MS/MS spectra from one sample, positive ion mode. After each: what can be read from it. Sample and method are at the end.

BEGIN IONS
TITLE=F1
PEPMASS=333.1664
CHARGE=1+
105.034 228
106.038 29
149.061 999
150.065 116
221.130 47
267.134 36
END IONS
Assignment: The ion is C14H25N2O7+. This ion alone may not settle the call. Observed at 0.7 min.
Peak assignments: m/z 105.034 C7H5O+; m/z 149.061 C9H9O2+; m/z 221.130 C12H17N2O2+

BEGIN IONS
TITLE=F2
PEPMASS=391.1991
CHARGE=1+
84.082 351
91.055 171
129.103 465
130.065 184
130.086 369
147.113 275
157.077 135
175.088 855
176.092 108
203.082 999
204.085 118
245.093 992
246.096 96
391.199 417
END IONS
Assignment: Ion C19H27N4O5+, likely [M+H]+ of C19H26N4O5; structure open. Class: Carboxylic acids and derivatives. Observed at 0.7 min.
Peak assignments: m/z 84.082 C5H10N+; m/z 91.055 C7H7+; m/z 129.103 C6H13N2O+; m/z 130.065 C9H8N+; m/z 130.086 C6H12NO2+; m/z 147.113 C6H15N2O2+; m/z 157.077 C10H9N2+; m/z 175.088 C10H11N2O+; m/z 203.082 C11H11N2O2+; m/z 245.093 C13H13N2O3+; m/z 391.199 C19H27N4O5+ (precursor)
Ranked candidates for C19H26N4O5 [M+H]+: NCCCCC(NC(=O)CC1NC(=O)C(Cc2ccccc2)NC1=O)C(=O)O (in silico), p=19%; not listed, p=81%

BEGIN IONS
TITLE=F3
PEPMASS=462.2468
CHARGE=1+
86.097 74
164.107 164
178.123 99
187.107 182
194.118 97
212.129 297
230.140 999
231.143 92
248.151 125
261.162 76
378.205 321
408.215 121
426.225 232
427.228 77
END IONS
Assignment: Ion C20H36N3O9+, likely [M+H]+ of C20H35N3O9; structure open. Observed at 0.8 min.
Peak assignments: m/z 86.097 C5H12N+; m/z 164.107 C10H14NO+; m/z 178.123 C11H16NO+; m/z 187.107 C8H15N2O3+; m/z 194.118 C11H16NO2+; m/z 212.129 C11H18NO3+; m/z 230.140 C11H20NO4+; m/z 248.151 C11H22NO5+; m/z 378.205 C19H28N3O5+ loss of CH8O4; m/z 408.215 C20H30N3O6+ loss of 3 H2O; m/z 426.225 C20H32N3O7+ loss of 2 H2O
Ranked candidates for C20H35N3O9 [M+H]+: CCC(C)C(NCC(=O)C(O)C(O)C(O)CO)C(=O)N1CCCC1C(=O)NC(C)C(=O)O (in silico), p=9%; CC(C)CC(NCC(=O)C(O)C(O)C(O)CO)C(=O)N1CCCC1C(=O)NC(C)C(=O)O (in silico), p=9%; not listed, p=82%

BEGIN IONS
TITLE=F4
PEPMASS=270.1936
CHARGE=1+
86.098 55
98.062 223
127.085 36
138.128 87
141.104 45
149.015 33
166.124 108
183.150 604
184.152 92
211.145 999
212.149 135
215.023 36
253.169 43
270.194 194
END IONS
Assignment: Ion C12H24N5O2+, likely [M+H]+ of C12H23N5O2; structure open. Class: Carboxylic acids and derivatives. Observed at 0.8 min.
Peak assignments: m/z 86.098 C5H12N+; m/z 98.062 C5H8NO+; m/z 138.128 C9H16N+; m/z 141.104 C7H13N2O+; m/z 166.124 C10H16NO+; m/z 183.150 C10H19N2O+ loss of C2H5N3O; m/z 211.145 C11H19N2O2+ loss of CH5N3; m/z 253.169 C12H21N4O2+ loss of NH3; m/z 270.194 C12H24N5O2+ (precursor)
Ranked candidates for C12H23N5O2 [M+H]+: cyclo(L-Leu-Arg), CC(C)CC1NC(=O)C(CCCNC(=N)N)NC1=O, p=44%; CCC(C)C1NC(=O)C(CCCNC(=N)N)NC1=O (in silico), p=7%; not listed, p=49%

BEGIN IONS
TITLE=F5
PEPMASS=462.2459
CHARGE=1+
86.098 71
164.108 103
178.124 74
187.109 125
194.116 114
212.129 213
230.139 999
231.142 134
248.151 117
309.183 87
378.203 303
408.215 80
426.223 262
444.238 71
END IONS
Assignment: Ion C20H36N3O9+, likely [M+H]+ of C20H35N3O9; structure open. Class: Carboxylic acids and derivatives. Observed at 0.8 min.
Peak assignments: m/z 86.098 C5H12N+; m/z 164.108 C10H14NO+; m/z 178.124 C11H16NO+; m/z 187.109 C8H15N2O3+; m/z 212.129 C11H18NO3+; m/z 230.139 C11H20NO4+; m/z 248.151 C11H22NO5+; m/z 309.183 C16H25N2O4+; m/z 378.203 C19H28N3O5+ loss of CH8O4; m/z 408.215 C20H30N3O6+ loss of 3 H2O; m/z 426.223 C20H32N3O7+ loss of 2 H2O; m/z 444.238 C20H34N3O8+ loss of H2O
Ranked candidates for C20H35N3O9 [M+H]+: CCC(C)C(NCC(=O)C(O)C(O)C(O)CO)C(=O)N1CCCC1C(=O)NC(C)C(=O)O (in silico), p=9%; CC(C)CC(NCC(=O)C(O)C(O)C(O)CO)C(=O)N1CCCC1C(=O)NC(C)C(=O)O (in silico), p=9%; not listed, p=82%

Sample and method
Species: Homo sapiens
Instrument: maXis
Preparation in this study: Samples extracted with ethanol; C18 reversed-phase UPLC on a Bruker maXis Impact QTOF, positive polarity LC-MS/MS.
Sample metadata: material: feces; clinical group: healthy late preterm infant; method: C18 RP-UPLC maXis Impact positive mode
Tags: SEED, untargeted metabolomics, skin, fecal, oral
